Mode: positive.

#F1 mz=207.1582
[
189.1638(9)
189.0759(9)
188.9242(4)
171.1381(3)
154.1307(7)
153.1270(39) = C10H17O+
143.0336(11)
136.1201(12)
135.1166(59) = C10H15+
115.0389(31)
109.1013(7) = C8H13+
109.0290(3)
107.0855(12) = C8H11+
97.0650(8) = C6H9O+
95.0862(12) = C7H11+
93.0703(9) = C7H9+
87.0444(64) = C4H7O2+
81.0702(3)
73.0653(100) = C4H9O+
69.0703(3)
59.0498(19) = C3H7O+
57.0341(9) = C3H5O+
]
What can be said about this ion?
Ion C10H23O4+, likely [M+H]+ of C10H22O4; structure open. (p = 0.90). Observed at 2.4 min.

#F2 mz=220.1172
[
220.1174(33) = precursor
203.1107(3)
202.1068(50) = C9H16NO4+
184.0963(40) = C9H14NO3+
174.1121(5) = C8H16NO3+
167.0698(6)
166.0859(4) = C9H12NO2+
160.0962(3) = C7H14NO3+ from *CNC(=O)C(O)C(C)(C)CO
142.0860(5) = C7H12NO2+
139.0749(11)
124.0755(12) = C7H10NO+
116.0342(18) = C4H6NO3+ from *C(=O)NCCC(=O)O
113.0597(4) = C6H9O2+
103.0756(4) = C5H11O2+ from *C(O)C(C)(C)CO
98.0239(9) = C4H4NO2+
95.0493(3) = C6H7O+
90.0553(100) = C3H8NO2+
85.0651(8) = C5H9O+
73.0289(4) = C3H5O2+
72.0449(20) = C3H6NO+
70.0292(4) = C3H4NO+
67.0548(4) = C5H7+
]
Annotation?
Level 2: pantothenic acid | C9H17NO5 | [M+H]+ | O=C(O)CCNC(=O)C(O)C(C)(C)CO Isomers are not excluded. Class: Organic oxygen compounds / Organooxygen compounds. Observed at 2.4 min.

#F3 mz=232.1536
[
232.1546(58) = precursor
215.1267(8)
214.9890(10)
191.9352(8)
179.0691(8)
173.0808(16) = C8H13O4+
151.0755(9) = C9H11O2+
129.0549(16) = C6H9O3+
127.1118(14) = C8H15O+
123.0812(11) = C8H11O+
123.0445(8) = C7H7O2+
111.0445(30) = C6H7O2+
101.0601(14) = C5H9O2+
98.9843(14)
97.0651(18) = C6H9O+
86.0970(9) = C5H12N+
85.0289(100) = C4H5O2+
83.0497(10) = C5H7O+
74.0607(14) = C3H8NO+
72.0813(66) = C4H10N+
71.0499(8) = C4H7O+
60.0813(9) = C3H10N+
]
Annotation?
acylcarnitine; CAR 4:0; C11H21NO4; [M+H]+. The spectrum gives chain length, not branching or attachment site. Observed at 2.5 min.

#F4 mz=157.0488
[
157.0492(11) = precursor
139.1113(11)
139.0751(10)
139.0385(23) = C7H7O3+
139.0022(19)
121.1009(10)
112.0758(6)
111.0807(11)
111.0441(100) = C6H7O2+
111.0077(13) = C5H3O3+
97.0649(18)
97.0286(34) = C5H5O2+
95.0860(8)
95.0492(7) = C6H7O+
93.0702(14)
83.0496(12) = C5H7O+
83.0132(21) = C4H3O2+
81.0702(7)
70.0657(14)
69.0704(15) = C5H9+
68.9977(11) = C3HO2+
67.0547(6) = C5H7+
]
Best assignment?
Level 4: C7H9O4+. Observed at 2.5 min.

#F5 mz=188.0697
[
188.0702(33) = precursor
170.9138(5)
170.0594(6) = C11H8NO+
153.1273(12)
147.0631(7)
146.0811(6)
146.0598(100) = C9H8NO+
144.0804(21) = C10H10N+
135.1166(20)
128.0706(10)
118.0652(14) = C8H8N+
115.0391(6)
109.1012(7)
107.0856(8)
100.0759(61)
97.0652(4)
95.0859(7)
93.0702(5)
87.0444(13)
85.0653(5)
84.0812(11)
81.0704(4)
]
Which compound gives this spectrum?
Composition C11H10NO2+; not identified further. (p = 0.99). Observed at 2.6 min.

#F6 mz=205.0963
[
189.0739(8)
188.0703(100) = C11H10NO2+
170.0598(3) = C11H8NO+
159.0915(8) = C10H11N2+
153.1272(15)
149.0232(20)
147.0635(3)
146.0598(64) = C9H8NO+
144.0807(10) = C10H10N+
135.1167(21)
133.1008(3)
132.0801(3) = C9H10N+
118.0651(4) = C8H8N+
109.1015(3)
107.0858(4)
97.0650(2)
95.0858(4)
93.0702(8)
87.0445(5)
85.0288(2)
81.0705(2)
59.0499(3)
]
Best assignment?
Formula C11H12N2O2, ion [M+H]+. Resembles Tryptophan (c1ccc2[nH]cc(CC(N)C(=O)O)c2c1) but not peak for peak; possibly an isomer. The isomer O=C(O)CNCc1c[nH]c2ccccc12 fits about as well. (Organoheterocyclic compounds > Indoles and derivatives). Observed at 2.6 min.

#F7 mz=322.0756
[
276.0724(4)
258.0607(12) = C10H12NO7+
240.0495(30) = C10H10NO6+
222.0383(17)
213.0594(4)
212.0549(100) = C9H10NO5+
194.0446(83) = C9H8NO4+
193.0714(17) = C7H13O6+
184.0603(4)
176.0336(4)
174.0396(15) = C6H8NO5+
166.0497(9) = C8H8NO3+
156.0288(17) = C6H6NO4+
152.0334(3)
148.8159(3)
138.0186(3)
130.0494(28) = C5H8NO3+
129.0180(3)
102.0551(17) = C4H8NO2+
85.0289(10) = C4H5O2+
84.0448(73) = C4H6NO+
81.0339(5) = C5H5O+
]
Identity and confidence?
Ion C11H16NO10+, likely [M+H]+ of C11H15NO10; structure open. Class: Carboxylic acids and derivatives. (p = 0.99). Observed at 2.6 min.
Structure candidates for C11H15NO10 [M+H]+, most likely first: 30% O=C(O)CCC(NC(=O)CC(O)(CC(=O)O)C(=O)O)C(=O)O; 23% O=C(O)CCC(NC(=O)C(O)(CC(=O)O)CC(=O)O)C(=O)O; 5% NC(CCC(=O)O)C(=O)OC(CC(=O)O)(CC(=O)O)C(=O)O; 42% none of these

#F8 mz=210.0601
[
175.0231(6) = C6H7O6+
157.0128(31) = C6H5O5+
149.0595(5)
147.0282(14) = C5H7O5+
140.0056(1)
139.0023(48)
130.0212(2)
129.0181(100) = C5H5O4+
111.0078(22) = C5H3O3+
105.0337(3)
95.0492(2)
81.0339(2)
68.9975(3) = C3HO2+
59.0497(3)
]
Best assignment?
[M+NH4]+, C6H8O7, C(C(=O)O)C(O)(CC(=O)O)C(=O)O, Citric acid [level 2]. Belongs to Carboxylic acids and derivatives. Observed at 2.7 min.

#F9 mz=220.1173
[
220.1178(12) = precursor
202.1067(17) = C9H16NO4+
185.0804(21) = C9H13O4+
184.0954(13)
167.1064(3)
167.0698(56) = C9H11O3+
149.0597(8) = C9H9O2+
139.0749(100) = C8H11O2+
125.0598(6) = C7H9O2+
124.0759(6)
121.0647(7) = C8H9O+
111.0805(17) = C7H11O+
111.0443(7) = C6H7O2+
101.0598(5) = C5H9O2+
97.0651(5) = C6H9O+
95.0859(3)
93.0701(11) = C7H9+
90.0553(30)
83.0860(3)
83.0495(3)
72.0449(6)
69.0705(3)
]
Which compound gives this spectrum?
Composition C9H18NO5+; not identified further. (p = 1.00). Observed at 2.8 min.

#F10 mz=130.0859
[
130.0860(53) = precursor
127.0154(3)
114.0916(2)
113.0598(2)
112.0758(1)
98.9841(2)
95.0856(1)
95.0493(1)
89.0601(2)
88.1124(4)
88.0761(13) = C4H10NO+
85.0844(2)
85.0652(5) = C5H9O+
85.0289(3)
84.0812(100) = C5H10N+
84.0448(18) = C4H6NO+
73.0654(8) = C4H9O+
71.0495(3)
70.9423(1)
69.0702(3)
67.0546(4) = C5H7+
57.0704(3)
]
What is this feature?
Ion C6H12NO2+, likely [M+H]+ of C6H11NO2; structure open. (p = 0.81). Observed at 2.8 min.
Structure candidates for C6H11NO2 [M+H]+, most likely first: 6% 2-iminohexanoic acid, CCCCC(=N)C(=O)O; 6% vigabatrin, C=CC(N)CCC(=O)O; 5% 2-imino-3-methylpentanoic acid, CCC(C)C(=N)C(=O)O; 83% none of these

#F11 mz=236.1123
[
218.1987(11)
217.1958(36)
213.9407(11)
201.0759(43) = C9H13O5+
183.0649(57) = C9H11O4+
179.1068(9)
175.1477(10)
159.0650(100) = C7H11O4+
155.0702(44) = C8H11O3+
137.0601(11) = C8H9O2+
135.0801(11)
123.1167(8)
121.1013(12)
119.0856(9)
113.9636(8)
113.0596(50) = C6H9O2+
109.1015(9) = C8H13+
101.0601(11) = C5H9O2+
99.0443(10) = C5H7O2+
95.0858(14) = C7H11+
95.0494(10) = C6H7O+
57.0342(9) = C3H5O+
]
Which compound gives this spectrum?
Ion C9H18NO6+, likely [M+NH4]+ of C9H14O6; structure open. (p = 0.98). Observed at 2.9 min.

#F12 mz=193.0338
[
175.1484(10)
164.9844(13)
157.0130(20) = C6H5O5+
139.0023(85)
135.1170(9)
133.1014(6)
129.0548(3)
129.0181(100) = C5H5O4+
120.0522(3)
119.0491(36)
111.0441(3)
111.0077(38) = C5H3O3+
107.0857(3)
105.0340(3)
103.0397(3)
101.0603(3)
95.0859(4)
93.0705(4)
87.0445(9)
71.0497(3)
68.9978(13) = C3HO2+
59.0499(18)
]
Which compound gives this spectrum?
Level 3: C6H8O7 | [M+H]+ | Citric acid or isomer | O=C(O)CC(O)(CC(=O)O)C(=O)O. Observed at 2.9 min.

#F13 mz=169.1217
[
169.1226(15) = precursor
151.1116(33) = C10H15O+
151.0757(11)
151.0399(11)
141.0545(11)
133.1010(53) = C10H13+
123.1169(54) = C9H15+
123.0804(25) = C8H11O+
111.0804(11) = C7H11O+
111.0441(10) = C6H7O2+
109.1013(40) = C8H13+
109.0648(29) = C7H9O+
107.0857(100) = C8H11+
105.0703(20) = C8H9+
99.0445(13) = C5H7O2+
95.0858(28) = C7H11+
95.0495(13) = C6H7O+
93.0702(93) = C7H9+
91.0545(26) = C7H7+
81.0705(53) = C6H9+
67.0548(11) = C5H7+
59.0498(16) = C3H7O+
]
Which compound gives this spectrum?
Composition C10H17O2+; not identified further. (p = 1.00). Observed at 2.9 min.

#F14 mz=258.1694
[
258.1689(29) = precursor
230.1012(3)
229.9276(2)
212.0914(29)
211.9171(2)
200.0982(2)
199.0960(26) = C10H15O4+
194.0290(2)
189.1278(3)
180.0734(3)
175.1114(2)
144.1018(2)
131.0344(2)
128.0704(39) = C6H10NO2+
115.0755(3)
113.9636(2)
111.0442(2)
97.0650(9) = C6H9O+
85.0288(100) = C4H5O2+
82.0655(13) = C5H8N+
69.0704(3)
60.0815(5) = C3H10N+
]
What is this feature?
Fragments are those of a acylcarnitine. Mass fits CAR 6:1, C13H23NO4, as [M+H]+. Double-bond position and branching are not determined. Observed at 2.9 min.

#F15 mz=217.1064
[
217.1068(41) = precursor
188.9239(4)
176.9843(12)
173.0804(63) = C8H13O4+
170.9139(5)
155.0698(67) = C8H11O3+
132.9948(9)
129.0698(17)
127.0156(13)
119.0854(7) = C9H11+
111.1169(67) = C8H15+
111.0441(37) = C6H7O2+
109.1014(5) = C8H13+
101.0601(11) = C5H9O2+
98.9845(33)
89.0599(17) = C4H9O2+
83.0496(11) = C5H7O+
73.0653(7) = C4H9O+
71.0497(5) = C4H7O+
69.0704(100) = C5H9+
57.0705(9) = C4H9+
55.0548(8) = C4H7+
]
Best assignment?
Ion C10H17O5+, likely [M+H]+ of C10H16O5; structure open. (p = 0.86). Observed at 3.1 min.
Structure candidates, most likely first: 30% Lactone G (AA-DEG), O=C1CCCCC(=O)OCCOCCO1 as [M+H]+; 10% bis(2-hydroxyethyl) hexanedioate, O=C(CCCCC(=O)OCCO)OCCO as [M+H-H2O]+; 3% 6-[2-(2-hydroxyethoxy)ethoxy]-6-oxohexanoic acid, O=C(O)CCCCC(=O)OCCOCCO as [M+H-H2O]+; 57% none of these

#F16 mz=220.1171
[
203.0914(7) = C9H15O5+
202.0165(5)
185.0804(29) = C9H13O4+
175.0869(5)
167.1060(7)
167.0697(49) = C9H11O3+
157.0871(5)
141.0547(7) = C7H9O3+
139.0751(100) = C8H11O2+
129.0548(6) = C6H9O3+
121.1013(5)
121.0647(20) = C8H9O+
111.0806(24) = C7H11O+
111.0441(13) = C6H7O2+
101.0600(18) = C5H9O2+
97.0654(4) = C6H9O+
95.0859(5) = C7H11+
93.0702(15) = C7H9+
90.0554(14)
83.0496(8) = C5H7O+
81.0703(6) = C6H9+
55.0549(5) = C4H7+
]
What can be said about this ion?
Composition C9H18NO5+; not identified further. (p = 1.00). Observed at 3.2 min.

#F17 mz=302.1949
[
302.1950(100) = precursor
243.1227(15) = C12H19O5+
159.1021(6) = C8H15O3+
148.8185(3)
142.0681(3)
116.0711(4) = C5H10NO2+
114.0912(3)
100.0845(4)
99.0806(87) = C6H11O+
98.1228(3)
90.9472(3)
86.0969(4) = C5H12N+
85.0288(24) = C4H5O2+
81.0702(60) = C6H9+
79.0546(3)
60.0813(12) = C3H10N+
]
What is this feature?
Ion C15H28NO5+, likely [M+H]+ of C15H27NO5; structure open. (p = 0.93). Observed at 3.2 min.
Structure candidates for C15H27NO5 [M+H]+, most likely first: 12% CC1CCCC(CC(=O)OC(CC(=O)[O-])C[N+](C)(C)C)O1 (in silico); 3% CCC1CCC(CC(=O)OC(CC(=O)[O-])C[N+](C)(C)C)O1 (in silico); 85% none of these

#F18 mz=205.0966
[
189.0737(7)
188.0703(100) = C11H10NO2+
170.0596(3) = C11H8NO+
163.9397(2)
159.0914(8) = C10H11N2+
153.1270(2)
151.1113(2)
150.0261(1)
149.0231(22)
147.0631(3)
146.0598(65) = C9H8NO+
144.0805(10) = C10H10N+
135.1170(5)
133.1010(2)
132.0807(4) = C9H10N+
123.1168(2)
118.0651(4) = C8H8N+
109.1011(2)
107.0858(3)
93.0703(3)
87.0445(5)
57.0704(2)
]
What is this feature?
Putatively Tryptophan (C11H12N2O2, [M+H]+): NC(Cc1c[nH]c2ccccc12)C(=O)O Could also be O=C(O)CNCc1c[nH]c2ccccc12. Observed at 3.3 min.

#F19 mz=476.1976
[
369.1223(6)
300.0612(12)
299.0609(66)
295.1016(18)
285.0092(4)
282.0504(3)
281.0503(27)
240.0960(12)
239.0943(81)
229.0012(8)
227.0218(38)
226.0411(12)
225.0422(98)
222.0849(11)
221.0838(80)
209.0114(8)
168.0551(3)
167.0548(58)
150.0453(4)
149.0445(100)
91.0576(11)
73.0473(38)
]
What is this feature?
Unknown. Observed at 3.4 min.

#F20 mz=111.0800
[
111.0806(82) = precursor
97.0100(4)
95.0494(10) = C6H7O+
94.0657(4)
93.0702(28) = C7H9+
91.0545(16)
88.0047(10)
83.0860(9) = C6H11+
83.0496(27) = C5H7O+
81.0703(8) = C6H9+
72.9159(2)
69.0705(100) = C5H9+
69.0340(4)
68.9978(16)
67.0548(12) = C5H7+
65.0392(2)
55.0549(29) = C4H7+
55.0186(18) = C3H3O+
50.8946(2)
]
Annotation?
Composition C7H11O+; not identified further. (p = 0.99). Observed at 3.5 min.

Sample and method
The study covers: Bacteria, Fungi
Mass spectrometer: Q Exactive Plus
Material: building material coupon swab
Setting: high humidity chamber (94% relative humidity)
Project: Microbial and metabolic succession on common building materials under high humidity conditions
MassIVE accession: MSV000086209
